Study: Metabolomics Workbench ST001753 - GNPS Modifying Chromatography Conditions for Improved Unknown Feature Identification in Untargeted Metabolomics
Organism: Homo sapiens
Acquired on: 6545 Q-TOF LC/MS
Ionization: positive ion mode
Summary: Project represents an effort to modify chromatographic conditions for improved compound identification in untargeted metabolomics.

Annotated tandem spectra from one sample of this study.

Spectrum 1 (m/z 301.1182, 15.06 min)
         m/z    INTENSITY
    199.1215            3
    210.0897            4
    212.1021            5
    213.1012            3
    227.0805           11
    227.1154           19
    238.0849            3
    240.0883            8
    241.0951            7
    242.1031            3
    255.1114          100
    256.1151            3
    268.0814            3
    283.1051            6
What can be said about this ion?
Ion C16H17N2O4+, likely [M+H]+ of C16H16N2O4; structure open.
Annotated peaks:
- 210.0897 C14H12NO+ (C2H5NO3 lost)
- 227.0805 C13H11N2O2+ (C3H6O2 lost)
- 241.0951 C14H13N2O2+ (C2H4O2 lost)
- 255.1114 C15H15N2O2+ (CH2O2 lost)
Chance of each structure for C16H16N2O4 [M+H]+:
- C=CC1=C(C)C(=CC2=C(C)C(=CCC(=O)O)C(=O)N2)NC1=O (in silico) 5%
- C=CC1=C(C)C(=O)NC1=CC1=C(C)C(=CCC(=O)O)C(=O)N1 (in silico) 5%
- not listed 90%

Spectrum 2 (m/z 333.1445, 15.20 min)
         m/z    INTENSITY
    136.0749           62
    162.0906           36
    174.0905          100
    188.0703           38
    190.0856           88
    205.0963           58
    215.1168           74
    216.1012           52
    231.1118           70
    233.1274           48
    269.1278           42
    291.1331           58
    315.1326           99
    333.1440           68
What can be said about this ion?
Best ion formula, uncertain: C17H21N2O5+.
Annotated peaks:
- 136.0749 C8H10NO+
- 162.0906 C10H12NO+
- 174.0905 C11H12NO+
- 188.0703 C11H10NO2+
- 190.0856 C11H12NO2+
- 205.0963 C11H13N2O2+
- 215.1168 C13H15N2O+
- 216.1012 C13H14NO2+
- 231.1118 C13H15N2O2+
- 233.1274 C13H17N2O2+
- 269.1278 C16H17N2O2+ (CH2O2 + H2O lost)
- 291.1331 C15H19N2O4+ (C2H2O lost)
- 315.1326 C17H19N2O4+ (H2O lost)
- 333.1440 C17H21N2O5+ (precursor)

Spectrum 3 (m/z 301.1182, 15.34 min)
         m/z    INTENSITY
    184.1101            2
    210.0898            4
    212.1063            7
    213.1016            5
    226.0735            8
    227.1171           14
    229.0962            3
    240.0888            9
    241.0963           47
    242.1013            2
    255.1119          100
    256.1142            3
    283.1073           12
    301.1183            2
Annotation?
Ion C16H17N2O4+, likely [M+H]+ of C16H16N2O4; structure open.
Annotated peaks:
- 212.1063 C14H14NO+ (C2H3NO3 lost)
- 213.1016 C13H13N2O+ (C3H4O3 lost)
- 227.1171 C14H15N2O+ (C2H2O3 lost)
- 241.0963 C14H13N2O2+ (C2H4O2 lost)
- 255.1119 C15H15N2O2+ (CH2O2 lost)
- 283.1073 C16H15N2O3+ (H2O lost)
- 301.1183 C16H17N2O4+ (precursor)
Chance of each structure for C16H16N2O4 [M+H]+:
- C=CC1=C(C)C(=CC2=C(C)C(=CCC(=O)O)C(=O)N2)NC1=O (in silico) 5%
- C=CC1=C(C)C(=O)NC1=CC1=C(C)C(=CCC(=O)O)C(=O)N1 (in silico) 5%
- not listed 90%

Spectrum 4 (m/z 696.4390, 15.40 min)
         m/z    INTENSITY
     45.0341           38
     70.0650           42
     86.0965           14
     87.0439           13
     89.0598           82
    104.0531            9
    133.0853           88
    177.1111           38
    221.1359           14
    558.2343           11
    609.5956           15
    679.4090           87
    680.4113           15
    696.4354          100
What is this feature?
Composition C30H66NO16+; not identified further. Class: Organooxygen compounds.
Annotated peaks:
- 45.0341 C2H5O+
- 87.0439 C4H7O2+
- 89.0598 C4H9O2+
- 133.0853 C6H13O3+
- 177.1111 C8H17O4+
- 679.4090 C30H63O16+ (NH3 lost)
- 696.4354 C30H66NO16+ (precursor)

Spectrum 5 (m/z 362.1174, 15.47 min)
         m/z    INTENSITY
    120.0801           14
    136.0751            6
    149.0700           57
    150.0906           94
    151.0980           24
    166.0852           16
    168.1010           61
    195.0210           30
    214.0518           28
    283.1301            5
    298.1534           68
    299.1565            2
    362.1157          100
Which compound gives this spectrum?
Formula C17H19N3O4S, ion [M+H]+. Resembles Omeprazole sulfone (COc1ccc2[nH]c(S(=O)(=O)Cc3ncc(C)c(OC)c3C)nc2c1) but not peak for peak; possibly an isomer. Class: Benzimidazoles.
Annotated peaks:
- 120.0801 C8H10N+
- 136.0751 C8H10NO+
- 149.0700 C8H9N2O+
- 150.0906 C9H12NO+
- 151.0980 C9H13NO+•
- 166.0852 C9H12NO2+
- 168.1010 C9H14NO2+
- 195.0210 C8H7N2O2S+
- 214.0518 C9H12NO3S+
- 298.1534 C17H20N3O2+ (O2S lost)
- 362.1157 C17H20N3O4S+ (precursor)

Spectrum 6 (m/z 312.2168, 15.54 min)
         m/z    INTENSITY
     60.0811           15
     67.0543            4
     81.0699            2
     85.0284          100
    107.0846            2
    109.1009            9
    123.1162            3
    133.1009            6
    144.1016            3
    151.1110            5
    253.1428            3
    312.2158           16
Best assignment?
[M+H]+ of CAR 10:2, C17H29NO4 (rule-based lipid annotation). Double-bond position and branching are not determined.
Annotated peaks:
- 60.0811 C3H10N+
- 67.0543 C5H7+
- 85.0284 C4H5O2+
- 109.1009 C8H13+
- 133.1009 C10H13+
- 151.1110 C10H15O+
- 312.2158 C17H30NO4+ (precursor)

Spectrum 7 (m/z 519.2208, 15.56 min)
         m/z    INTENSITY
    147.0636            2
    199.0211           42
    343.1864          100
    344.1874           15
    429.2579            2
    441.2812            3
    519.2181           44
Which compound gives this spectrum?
Ion C25H36NaO10+, likely [M+Na]+ of C25H36O10; structure open.
Annotated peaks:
- 199.0211 C6H8NaO6+
- 343.1864 C19H28NaO4+
- 519.2181 C25H36NaO10+ (precursor)

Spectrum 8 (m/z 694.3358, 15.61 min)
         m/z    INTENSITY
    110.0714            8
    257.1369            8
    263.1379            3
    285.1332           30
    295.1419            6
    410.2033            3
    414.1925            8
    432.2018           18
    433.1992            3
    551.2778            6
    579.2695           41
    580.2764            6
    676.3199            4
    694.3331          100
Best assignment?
Ion C38H44N7O6+, likely [M+H]+ of C38H43N7O6; structure open.
Annotated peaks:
- 110.0714 C5H8N3+
- 263.1379 C14H19N2O3+
- 410.2033 C18H28N5O6+
- 432.2018 C24H26N5O3+
- 580.2764 C35H38N3O5+
- 676.3199 C38H42N7O5+ (H2O lost)
- 694.3331 C38H44N7O6+ (precursor)

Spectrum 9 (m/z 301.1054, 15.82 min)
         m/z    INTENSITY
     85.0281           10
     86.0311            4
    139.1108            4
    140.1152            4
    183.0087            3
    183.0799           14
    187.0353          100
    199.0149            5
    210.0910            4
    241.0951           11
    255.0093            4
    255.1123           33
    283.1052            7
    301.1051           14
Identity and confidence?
Composition C15H18NaO5+; not identified further. This ion alone may not settle the call.
Annotated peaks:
- 85.0281 C4H5O2+
- 183.0799 C13H11O+
- 187.0353 C9H8NaO3+
- 301.1051 C15H18NaO5+ (precursor)

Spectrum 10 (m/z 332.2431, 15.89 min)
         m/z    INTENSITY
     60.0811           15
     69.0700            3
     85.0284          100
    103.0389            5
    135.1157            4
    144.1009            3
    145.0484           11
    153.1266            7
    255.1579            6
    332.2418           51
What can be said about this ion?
Lipid: CAR 10:0;O (C17H33NO5, [M+H]+).
Annotated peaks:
- 60.0811 C3H10N+
- 85.0284 C4H5O2+
- 103.0389 C4H7O3+
- 145.0484 C6H9O4+
- 153.1266 C10H17O+
- 255.1579 C14H23O4+ (C3H11NO lost)
- 332.2418 C17H34NO5+ (precursor)

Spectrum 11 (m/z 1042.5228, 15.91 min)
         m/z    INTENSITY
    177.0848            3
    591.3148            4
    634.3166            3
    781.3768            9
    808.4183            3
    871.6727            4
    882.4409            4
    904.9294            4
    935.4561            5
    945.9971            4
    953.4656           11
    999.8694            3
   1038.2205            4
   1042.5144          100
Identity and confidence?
No annotation.

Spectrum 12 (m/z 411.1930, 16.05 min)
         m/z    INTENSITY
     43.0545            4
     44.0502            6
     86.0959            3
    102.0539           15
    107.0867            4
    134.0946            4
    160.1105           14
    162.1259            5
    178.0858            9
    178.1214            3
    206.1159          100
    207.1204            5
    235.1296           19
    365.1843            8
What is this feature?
[M+H]+ of C23H26N2O5: Quinaprilat, CC(NC(CCc1ccccc1)C(=O)O)C(=O)N1Cc2ccccc2CC1C(=O)O, or an isomer much like it. Class: Carboxylic acids and derivatives.
Annotated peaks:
- 44.0502 C2H6N+
- 102.0539 C4H8NO2+
- 178.0858 C10H12NO2+
- 206.1159 C12H16NO2+
- 235.1296 C9H19N2O5+
- 365.1843 C22H25N2O3+ (CH2O2 lost)
Chance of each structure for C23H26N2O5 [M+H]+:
- Quinaprilat, CC(NC(CCc1ccccc1)C(=O)O)C(=O)N1Cc2ccccc2CC1C(=O)O 93%
- not listed 7%
